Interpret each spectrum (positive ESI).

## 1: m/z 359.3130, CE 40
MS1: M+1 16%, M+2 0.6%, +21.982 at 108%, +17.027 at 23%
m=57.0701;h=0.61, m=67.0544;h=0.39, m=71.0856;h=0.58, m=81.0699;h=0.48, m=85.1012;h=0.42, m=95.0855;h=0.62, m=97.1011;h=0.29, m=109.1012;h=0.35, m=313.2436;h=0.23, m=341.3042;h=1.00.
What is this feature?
Tentative: MG 18:0 (C21H42O4, [M+H]+). RT = 610 s.
Annotated peaks: 57.0701 C4H9+; 67.0544 C5H7+; 71.0856 C5H11+; 81.0699 C6H9+; 85.1012 C6H13+; 95.0855 C7H11+; 97.1011 C7H13+; 109.1012 C8H13+; 341.3042 C21H41O3+ (H2O lost)

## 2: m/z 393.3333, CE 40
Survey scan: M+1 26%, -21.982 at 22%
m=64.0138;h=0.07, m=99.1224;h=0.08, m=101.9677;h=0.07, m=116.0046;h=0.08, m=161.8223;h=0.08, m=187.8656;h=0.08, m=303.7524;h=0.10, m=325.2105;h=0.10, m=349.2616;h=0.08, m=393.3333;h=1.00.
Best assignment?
No annotation. RT = 635 s

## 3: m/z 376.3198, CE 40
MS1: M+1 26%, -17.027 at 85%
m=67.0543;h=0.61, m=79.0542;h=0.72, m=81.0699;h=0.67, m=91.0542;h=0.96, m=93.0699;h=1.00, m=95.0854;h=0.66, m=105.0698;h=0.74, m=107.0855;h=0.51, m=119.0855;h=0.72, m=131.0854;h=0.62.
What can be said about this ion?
Best ion formula, uncertain: C24H42NO2+. Confidence 0.84. RT = 622 s.
Annotated peaks: 67.0543 C5H7+; 79.0542 C6H7+; 81.0699 C6H9+; 91.0542 C7H7+; 93.0699 C7H9+; 95.0854 C7H11+; 105.0698 C8H9+; 107.0855 C8H11+; 119.0855 C9H11+; 131.0854 C10H11+

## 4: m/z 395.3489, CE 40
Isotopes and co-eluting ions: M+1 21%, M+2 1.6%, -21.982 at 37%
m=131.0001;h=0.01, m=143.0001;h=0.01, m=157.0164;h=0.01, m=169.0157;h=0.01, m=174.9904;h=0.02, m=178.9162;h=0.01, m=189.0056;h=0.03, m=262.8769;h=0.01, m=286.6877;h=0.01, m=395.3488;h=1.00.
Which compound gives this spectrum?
Not annotated. RT = 639 s

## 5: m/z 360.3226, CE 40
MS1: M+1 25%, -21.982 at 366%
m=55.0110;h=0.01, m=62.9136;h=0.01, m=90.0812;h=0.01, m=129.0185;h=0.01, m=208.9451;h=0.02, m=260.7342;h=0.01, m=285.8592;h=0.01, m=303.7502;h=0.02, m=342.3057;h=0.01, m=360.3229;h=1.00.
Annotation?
Unknown. RT = 625 s

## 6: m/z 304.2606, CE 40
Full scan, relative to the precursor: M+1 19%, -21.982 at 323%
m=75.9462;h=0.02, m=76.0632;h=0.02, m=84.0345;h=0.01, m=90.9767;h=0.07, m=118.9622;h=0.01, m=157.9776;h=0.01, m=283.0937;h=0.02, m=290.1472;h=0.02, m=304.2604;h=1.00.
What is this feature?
No confident match or formula. RT = 635 s

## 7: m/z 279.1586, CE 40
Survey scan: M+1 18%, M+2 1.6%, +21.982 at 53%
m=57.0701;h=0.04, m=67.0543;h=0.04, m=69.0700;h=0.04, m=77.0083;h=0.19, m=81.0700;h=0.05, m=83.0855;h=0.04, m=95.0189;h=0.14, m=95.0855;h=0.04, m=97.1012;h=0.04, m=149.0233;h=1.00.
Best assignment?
Likely formula C16H22O4 ([M+H]+, ion C16H23O4+). Confidence 0.76. RT = 599 s.
Annotated peaks: 57.0701 C4H9+; 67.0543 C5H7+; 69.0700 C5H9+; 81.0700 C6H9+; 95.0855 C7H11+; 97.1012 C7H13+; 149.0233 C8H5O3+
Possible structures for C16H22O4 [M+H]+ (probability): Diisobutyl phthalate, CC(C)COC(=O)c1ccccc1C(=O)OCC(C)C: 11%; Dibutyl phthalate, CCCCOC(=O)c1ccccc1C(=O)OCCCC: 7%; Octyl hydrogen phthalate, CCCCCCCCOC(=O)c1ccccc1C(=O)O: 6%; Butyl isobutyl phthalate, CCCCOC(=O)c1ccccc1C(=O)OCC(C)C: 4%; CCC(C)OC(=O)c1ccccc1C(=O)OCC(C)C: 3%; other: 69%

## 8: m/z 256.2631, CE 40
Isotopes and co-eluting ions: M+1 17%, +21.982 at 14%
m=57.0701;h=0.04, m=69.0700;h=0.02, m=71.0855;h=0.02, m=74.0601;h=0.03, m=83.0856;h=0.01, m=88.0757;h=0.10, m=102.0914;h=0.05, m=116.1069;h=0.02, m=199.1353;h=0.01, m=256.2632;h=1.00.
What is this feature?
Palmitamide, C16H33NO, [M+H]+, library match (level 2). SMILES C(CCCCCC)CCCCCCCCC(N)=O In shorthand, FA 16:0 amide. Branching and double-bond position are not determined by this spectrum. RT = 616 s.
Annotated peaks: 57.0701 C4H9+; 69.0700 C5H9+; 71.0855 C5H11+; 74.0601 C3H8NO+; 83.0856 C6H11+; 88.0757 C4H10NO+; 102.0914 C5H12NO+; 116.1069 C6H14NO+; 256.2632 precursor

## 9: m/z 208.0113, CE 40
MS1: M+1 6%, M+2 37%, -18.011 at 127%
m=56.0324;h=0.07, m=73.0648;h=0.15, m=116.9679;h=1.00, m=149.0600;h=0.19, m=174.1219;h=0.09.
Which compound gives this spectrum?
Unknown. RT = 636 s

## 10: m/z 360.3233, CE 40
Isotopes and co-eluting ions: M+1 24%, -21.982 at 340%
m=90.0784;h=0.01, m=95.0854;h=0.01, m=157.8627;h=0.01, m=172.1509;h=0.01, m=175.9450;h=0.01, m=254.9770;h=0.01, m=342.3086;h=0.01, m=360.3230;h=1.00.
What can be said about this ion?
Unassigned. RT = 644 s

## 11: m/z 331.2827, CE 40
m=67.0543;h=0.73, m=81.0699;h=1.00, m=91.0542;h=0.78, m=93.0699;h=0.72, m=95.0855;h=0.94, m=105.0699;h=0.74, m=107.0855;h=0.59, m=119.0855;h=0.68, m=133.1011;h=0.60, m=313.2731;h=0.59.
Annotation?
Likely formula C19H38O4 ([M+H]+, ion C19H39O4+). Confidence 0.93. RT = 597 s.
Annotated peaks: 67.0543 C5H7+; 81.0699 C6H9+; 91.0542 C7H7+; 93.0699 C7H9+; 95.0855 C7H11+; 105.0699 C8H9+; 107.0855 C8H11+; 119.0855 C9H11+; 133.1011 C10H13+; 313.2731 C19H37O3+ (H2O lost)

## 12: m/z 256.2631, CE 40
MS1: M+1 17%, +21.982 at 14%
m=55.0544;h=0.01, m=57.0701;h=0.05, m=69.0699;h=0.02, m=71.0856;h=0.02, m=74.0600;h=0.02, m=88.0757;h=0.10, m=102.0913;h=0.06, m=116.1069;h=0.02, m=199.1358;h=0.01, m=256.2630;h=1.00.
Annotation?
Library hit: Palmitamide; C16H33NO; [M+H]+; CCCCCCCCCCCCCCCC(N)=O. Chain isomers are possible. RT = 609 s.
Annotated peaks: 55.0544 C4H7+; 57.0701 C4H9+; 69.0699 C5H9+; 71.0856 C5H11+; 74.0600 C3H8NO+; 88.0757 C4H10NO+; 102.0913 C5H12NO+; 116.1069 C6H14NO+; 256.2630 precursor

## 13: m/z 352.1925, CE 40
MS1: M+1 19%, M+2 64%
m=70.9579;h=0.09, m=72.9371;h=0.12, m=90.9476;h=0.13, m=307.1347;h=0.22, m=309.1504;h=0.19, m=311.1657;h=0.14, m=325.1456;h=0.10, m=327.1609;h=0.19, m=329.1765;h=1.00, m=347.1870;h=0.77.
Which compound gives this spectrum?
Unknown. RT = 600 s

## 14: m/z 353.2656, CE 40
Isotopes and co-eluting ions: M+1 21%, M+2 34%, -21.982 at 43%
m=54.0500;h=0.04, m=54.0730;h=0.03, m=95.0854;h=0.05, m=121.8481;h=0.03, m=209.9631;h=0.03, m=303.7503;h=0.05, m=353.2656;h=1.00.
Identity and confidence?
No annotation. RT = 619 s

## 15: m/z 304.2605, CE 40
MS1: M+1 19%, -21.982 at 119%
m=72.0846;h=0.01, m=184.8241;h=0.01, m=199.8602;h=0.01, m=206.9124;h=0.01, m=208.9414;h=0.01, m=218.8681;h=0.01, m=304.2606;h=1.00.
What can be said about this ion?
No annotation. RT = 618 s

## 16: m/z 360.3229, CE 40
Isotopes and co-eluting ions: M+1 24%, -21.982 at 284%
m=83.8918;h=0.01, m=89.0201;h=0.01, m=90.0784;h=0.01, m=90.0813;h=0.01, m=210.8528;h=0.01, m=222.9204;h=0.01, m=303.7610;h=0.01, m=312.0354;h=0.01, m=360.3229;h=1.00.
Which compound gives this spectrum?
Unknown. RT = 640 s

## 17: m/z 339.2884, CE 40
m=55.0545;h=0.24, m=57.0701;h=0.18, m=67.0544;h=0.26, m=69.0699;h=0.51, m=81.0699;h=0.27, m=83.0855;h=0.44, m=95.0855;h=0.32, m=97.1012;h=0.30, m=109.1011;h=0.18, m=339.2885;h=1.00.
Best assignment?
Likely formula C21H40O4 ([M+H-H2O]+, ion C21H39O3+). Confidence 0.96. RT = 615 s.
Annotated peaks: 55.0545 C4H7+; 57.0701 C4H9+; 67.0544 C5H7+; 69.0699 C5H9+; 81.0699 C6H9+; 83.0855 C6H11+; 95.0855 C7H11+; 97.1012 C7H13+; 109.1011 C8H13+; 339.2885 precursor

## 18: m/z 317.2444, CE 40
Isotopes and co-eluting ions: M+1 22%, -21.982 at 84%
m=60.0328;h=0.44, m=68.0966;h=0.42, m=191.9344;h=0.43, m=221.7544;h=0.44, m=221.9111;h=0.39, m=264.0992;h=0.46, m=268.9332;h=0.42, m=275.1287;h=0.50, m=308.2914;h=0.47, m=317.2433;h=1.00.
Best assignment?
No annotation. RT = 611 s

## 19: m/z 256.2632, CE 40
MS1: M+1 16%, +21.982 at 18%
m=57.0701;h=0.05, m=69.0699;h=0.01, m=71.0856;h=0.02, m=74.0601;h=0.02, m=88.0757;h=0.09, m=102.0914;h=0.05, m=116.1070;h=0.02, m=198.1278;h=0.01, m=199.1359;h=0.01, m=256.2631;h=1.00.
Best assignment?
[M+H]+ of Palmitamide (C16H33NO); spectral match. CCCCCCCCCCCCCCCC(N)=O Chain, branch and double-bond positions are not determined. RT = 644 s.
Annotated peaks: 57.0701 C4H9+; 69.0699 C5H9+; 71.0856 C5H11+; 74.0601 C3H8NO+; 88.0757 C4H10NO+; 102.0914 C5H12NO+; 116.1070 C6H14NO+; 256.2631 precursor

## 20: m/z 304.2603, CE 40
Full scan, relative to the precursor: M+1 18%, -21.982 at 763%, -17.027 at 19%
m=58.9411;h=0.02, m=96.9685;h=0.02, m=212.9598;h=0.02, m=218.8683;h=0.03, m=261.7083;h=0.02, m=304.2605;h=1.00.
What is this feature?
No annotation. RT = 608 s

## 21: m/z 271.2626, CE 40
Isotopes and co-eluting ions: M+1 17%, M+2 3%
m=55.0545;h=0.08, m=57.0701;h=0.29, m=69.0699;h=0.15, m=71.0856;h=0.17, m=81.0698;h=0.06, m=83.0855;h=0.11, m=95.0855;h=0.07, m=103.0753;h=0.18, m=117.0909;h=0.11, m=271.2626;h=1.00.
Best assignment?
Likely formula C17H34O2 ([M+H]+, ion C17H35O2+). Confidence 0.97. RT = 600 s.
Annotated peaks: 55.0545 C4H7+; 57.0701 C4H9+; 69.0699 C5H9+; 71.0856 C5H11+; 81.0698 C6H9+; 83.0855 C6H11+; 95.0855 C7H11+; 103.0753 C5H11O2+; 117.0909 C6H13O2+; 271.2626 precursor
Possible structures for C17H34O2 [M+H]+ (probability): Methyl hexadecanoate, CCCCCCCCCCCCCCCC(=O)OC: 19%; other: 81%

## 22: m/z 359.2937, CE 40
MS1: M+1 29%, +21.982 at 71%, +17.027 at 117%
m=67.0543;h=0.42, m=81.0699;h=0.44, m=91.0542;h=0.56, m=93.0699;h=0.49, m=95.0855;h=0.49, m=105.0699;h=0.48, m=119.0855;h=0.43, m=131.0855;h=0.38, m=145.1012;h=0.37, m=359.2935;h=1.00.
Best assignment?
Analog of FA 20:5 ethyl ester; mass difference +28.0313, +C2H4. (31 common, 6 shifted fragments) That gives C24H38O2 ([M+H]+). Likely change: C2H4 more (chain two carbons longer, or two methyls). The link is tentative. RT = 622 s.
Annotated peaks: 67.0543 C5H7+; 81.0699 C6H9+; 91.0542 C7H7+; 93.0699 C7H9+; 95.0855 C7H11+; 105.0699 C8H9+; 119.0855 C9H11+; 131.0855 C10H11+; 145.1012 C11H13+; 359.2935 precursor

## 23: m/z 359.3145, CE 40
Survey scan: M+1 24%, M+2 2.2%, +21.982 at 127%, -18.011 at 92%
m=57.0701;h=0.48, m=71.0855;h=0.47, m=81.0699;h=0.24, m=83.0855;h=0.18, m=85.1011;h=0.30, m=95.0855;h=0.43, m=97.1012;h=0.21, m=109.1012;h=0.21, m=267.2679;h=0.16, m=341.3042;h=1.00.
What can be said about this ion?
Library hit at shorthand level: MG 18:0 | C21H42O4 | [M+H]+. Branching and the place of the chain on the backbone are not determined. RT = 601 s.
Annotated peaks: 57.0701 C4H9+; 71.0855 C5H11+; 81.0699 C6H9+; 83.0855 C6H11+; 85.1011 C6H13+; 95.0855 C7H11+; 97.1012 C7H13+; 109.1012 C8H13+; 267.2679 C18H35O+ (C3H8O3 lost); 341.3042 C21H41O3+ (H2O lost)

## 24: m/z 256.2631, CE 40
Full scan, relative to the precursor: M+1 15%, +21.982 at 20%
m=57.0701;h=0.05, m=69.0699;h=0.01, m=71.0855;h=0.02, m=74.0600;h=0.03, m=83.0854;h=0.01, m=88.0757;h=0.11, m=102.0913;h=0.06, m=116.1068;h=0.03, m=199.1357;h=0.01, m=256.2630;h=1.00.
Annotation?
Putatively Palmitamide (C16H33NO, [M+H]+): CCCCCCCCCCCCCCCC(N)=O Shorthand FA 16:0 amide. Chain, branch and double-bond positions are not determined. RT = 631 s.
Annotated peaks: 57.0701 C4H9+; 69.0699 C5H9+; 71.0855 C5H11+; 74.0600 C3H8NO+; 83.0854 C6H11+; 88.0757 C4H10NO+; 102.0913 C5H12NO+; 116.1068 C6H14NO+; 256.2630 precursor

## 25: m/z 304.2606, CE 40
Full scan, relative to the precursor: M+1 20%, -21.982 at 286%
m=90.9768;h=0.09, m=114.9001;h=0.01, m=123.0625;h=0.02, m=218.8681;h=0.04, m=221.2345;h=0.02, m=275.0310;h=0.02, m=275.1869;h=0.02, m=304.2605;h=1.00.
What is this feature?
No confident match or formula. RT = 650 s

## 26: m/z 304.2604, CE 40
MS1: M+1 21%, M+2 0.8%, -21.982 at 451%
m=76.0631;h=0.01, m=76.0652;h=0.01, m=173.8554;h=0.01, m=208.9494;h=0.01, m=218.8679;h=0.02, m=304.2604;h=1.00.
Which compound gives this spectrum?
Unknown. RT = 598 s

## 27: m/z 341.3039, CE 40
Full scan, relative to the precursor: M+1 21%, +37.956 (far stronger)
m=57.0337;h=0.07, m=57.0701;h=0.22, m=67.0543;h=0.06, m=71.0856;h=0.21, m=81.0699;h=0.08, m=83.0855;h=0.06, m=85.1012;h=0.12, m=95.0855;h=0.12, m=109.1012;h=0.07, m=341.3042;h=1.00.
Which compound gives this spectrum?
Composition C21H41O3+; not identified further. Likely class: Glycerolipids. Confidence 1.00. RT = 610 s.
Annotated peaks: 57.0337 C3H5O+; 57.0701 C4H9+; 67.0543 C5H7+; 71.0856 C5H11+; 81.0699 C6H9+; 83.0855 C6H11+; 85.1012 C6H13+; 95.0855 C7H11+; 109.1012 C8H13+; 341.3042 precursor

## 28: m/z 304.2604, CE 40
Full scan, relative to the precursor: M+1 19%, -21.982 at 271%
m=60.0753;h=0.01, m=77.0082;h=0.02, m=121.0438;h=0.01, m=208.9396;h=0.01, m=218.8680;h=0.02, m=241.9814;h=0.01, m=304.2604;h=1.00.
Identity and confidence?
No annotation. RT = 602 s

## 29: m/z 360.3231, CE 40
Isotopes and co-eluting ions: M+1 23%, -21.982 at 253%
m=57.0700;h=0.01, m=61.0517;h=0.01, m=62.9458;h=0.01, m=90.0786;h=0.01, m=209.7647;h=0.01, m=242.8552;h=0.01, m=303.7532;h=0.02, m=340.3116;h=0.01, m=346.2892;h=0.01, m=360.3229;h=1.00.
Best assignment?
No confident match or formula. RT = 651 s

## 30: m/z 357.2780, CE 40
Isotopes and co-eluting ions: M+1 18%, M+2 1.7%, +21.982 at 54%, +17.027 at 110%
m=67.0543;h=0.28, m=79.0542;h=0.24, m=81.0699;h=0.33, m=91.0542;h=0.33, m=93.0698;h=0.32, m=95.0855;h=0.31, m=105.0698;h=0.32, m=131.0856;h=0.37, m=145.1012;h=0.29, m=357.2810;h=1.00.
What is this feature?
Composition C24H37O2+; not identified further. Confidence 0.96. RT = 614 s.
Annotated peaks: 67.0543 C5H7+; 79.0542 C6H7+; 81.0699 C6H9+; 91.0542 C7H7+; 93.0698 C7H9+; 95.0855 C7H11+; 105.0698 C8H9+; 131.0856 C10H11+; 145.1012 C11H13+; 357.2810 precursor

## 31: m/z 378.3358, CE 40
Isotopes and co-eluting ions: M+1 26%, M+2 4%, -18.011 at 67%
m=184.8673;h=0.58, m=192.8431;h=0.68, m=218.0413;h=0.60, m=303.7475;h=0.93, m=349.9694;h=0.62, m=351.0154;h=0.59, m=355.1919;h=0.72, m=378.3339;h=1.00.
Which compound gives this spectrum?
Unassigned. RT = 614 s

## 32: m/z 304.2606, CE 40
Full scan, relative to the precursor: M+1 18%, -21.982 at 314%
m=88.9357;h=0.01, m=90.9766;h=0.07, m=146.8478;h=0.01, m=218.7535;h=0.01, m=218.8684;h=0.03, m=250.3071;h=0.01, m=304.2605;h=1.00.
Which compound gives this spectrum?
Unassigned. RT = 646 s

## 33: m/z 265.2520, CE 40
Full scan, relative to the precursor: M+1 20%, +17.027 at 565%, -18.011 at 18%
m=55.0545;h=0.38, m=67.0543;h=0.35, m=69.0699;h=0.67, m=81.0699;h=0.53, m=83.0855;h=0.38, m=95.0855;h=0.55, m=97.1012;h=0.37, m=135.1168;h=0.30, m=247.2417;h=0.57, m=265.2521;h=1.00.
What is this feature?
Composition C18H33O+; not identified further. Likely class: Fatty Acyls. Confidence 1.00. RT = 603 s.
Annotated peaks: 55.0545 C4H7+; 67.0543 C5H7+; 69.0699 C5H9+; 81.0699 C6H9+; 83.0855 C6H11+; 95.0855 C7H11+; 97.1012 C7H13+; 135.1168 C10H15+; 247.2417 C18H31+ (H2O lost); 265.2521 precursor

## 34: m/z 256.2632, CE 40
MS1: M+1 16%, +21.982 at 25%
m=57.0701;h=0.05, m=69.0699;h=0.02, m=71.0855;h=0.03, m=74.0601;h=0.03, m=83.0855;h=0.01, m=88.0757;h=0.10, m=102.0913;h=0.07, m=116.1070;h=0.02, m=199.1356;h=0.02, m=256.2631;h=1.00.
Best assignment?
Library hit: Palmitamide; C16H33NO; [M+H]+; CCCCCCCCCCCCCCCC(N)=O. In shorthand, FA 16:0 amide. Branching and double-bond position are not determined by this spectrum. RT = 638 s.
Annotated peaks: 57.0701 C4H9+; 69.0699 C5H9+; 71.0855 C5H11+; 74.0601 C3H8NO+; 83.0855 C6H11+; 88.0757 C4H10NO+; 102.0913 C5H12NO+; 116.1070 C6H14NO+; 256.2631 precursor

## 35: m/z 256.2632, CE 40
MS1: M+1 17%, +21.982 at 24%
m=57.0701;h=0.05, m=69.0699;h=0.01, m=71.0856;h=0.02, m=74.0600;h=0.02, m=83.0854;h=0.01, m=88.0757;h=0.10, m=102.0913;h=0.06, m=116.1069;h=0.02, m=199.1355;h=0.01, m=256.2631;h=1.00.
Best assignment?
C16H33NO, seen as [M+H]+. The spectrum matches Palmitamide, CCCCCCCCCCCCCCCC(N)=O (MSI level 2). In shorthand, FA 16:0 amide. Branching and double-bond position are not determined by this spectrum. RT = 648 s.
Annotated peaks: 57.0701 C4H9+; 69.0699 C5H9+; 71.0856 C5H11+; 74.0600 C3H8NO+; 83.0854 C6H11+; 88.0757 C4H10NO+; 102.0913 C5H12NO+; 116.1069 C6H14NO+; 256.2631 precursor

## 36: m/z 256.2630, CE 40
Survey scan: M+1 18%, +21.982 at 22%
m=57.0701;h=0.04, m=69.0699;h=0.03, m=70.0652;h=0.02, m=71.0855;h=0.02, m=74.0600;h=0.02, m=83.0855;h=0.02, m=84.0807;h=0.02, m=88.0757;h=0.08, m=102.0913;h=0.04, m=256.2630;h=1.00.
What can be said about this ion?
Palmitamide, C16H33NO, [M+H]+, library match (level 2). SMILES CCCCCCCCCCCCCCCC(N)=O Chain isomers are possible. RT = 599 s.
Annotated peaks: 57.0701 C4H9+; 69.0699 C5H9+; 71.0855 C5H11+; 74.0600 C3H8NO+; 83.0855 C6H11+; 88.0757 C4H10NO+; 102.0913 C5H12NO+; 256.2630 precursor

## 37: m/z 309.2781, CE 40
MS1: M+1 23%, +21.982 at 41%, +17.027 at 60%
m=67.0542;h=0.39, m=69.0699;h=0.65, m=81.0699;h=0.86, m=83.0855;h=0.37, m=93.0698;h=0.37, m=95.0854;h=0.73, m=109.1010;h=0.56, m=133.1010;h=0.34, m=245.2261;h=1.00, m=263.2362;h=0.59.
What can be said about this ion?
Composition C20H37O2+; not identified further. Likely class: Fatty Acyls. Confidence 1.00. RT = 620 s.
Annotated peaks: 67.0542 C5H7+; 69.0699 C5H9+; 81.0699 C6H9+; 83.0855 C6H11+; 93.0698 C7H9+; 95.0854 C7H11+; 109.1010 C8H13+; 133.1010 C10H13+; 245.2261 C18H29+ (C2H8O2 lost); 263.2362 C18H31O+ (C2H6O lost)

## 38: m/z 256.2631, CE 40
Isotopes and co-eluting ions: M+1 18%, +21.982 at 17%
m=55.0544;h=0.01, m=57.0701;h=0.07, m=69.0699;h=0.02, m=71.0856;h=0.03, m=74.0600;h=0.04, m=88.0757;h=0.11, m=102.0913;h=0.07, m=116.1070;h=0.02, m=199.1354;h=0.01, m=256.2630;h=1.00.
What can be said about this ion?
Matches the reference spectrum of Palmitamide. Formula C16H33NO, ion [M+H]+, structure CCCCCCCCCCCCCCCC(N)=O. Chain, branch and double-bond positions are not determined. RT = 626 s.
Annotated peaks: 55.0544 C4H7+; 57.0701 C4H9+; 69.0699 C5H9+; 71.0856 C5H11+; 74.0600 C3H8NO+; 88.0757 C4H10NO+; 102.0913 C5H12NO+; 116.1070 C6H14NO+; 256.2630 precursor

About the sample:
Organism or sample type: Homo sapiens
Mass spectrometer: Thermo Q Exactive HF-X Orbitrap
Run details: material: monocytes (cultured cells); treatment: beta-glucan; method: reversed phase C18, positive mode; sample source: Cultured cells; chromatography: Reversed phase; ACQUITY UPLC BEH C18 (100 x 2.1mm,1.7um)
Data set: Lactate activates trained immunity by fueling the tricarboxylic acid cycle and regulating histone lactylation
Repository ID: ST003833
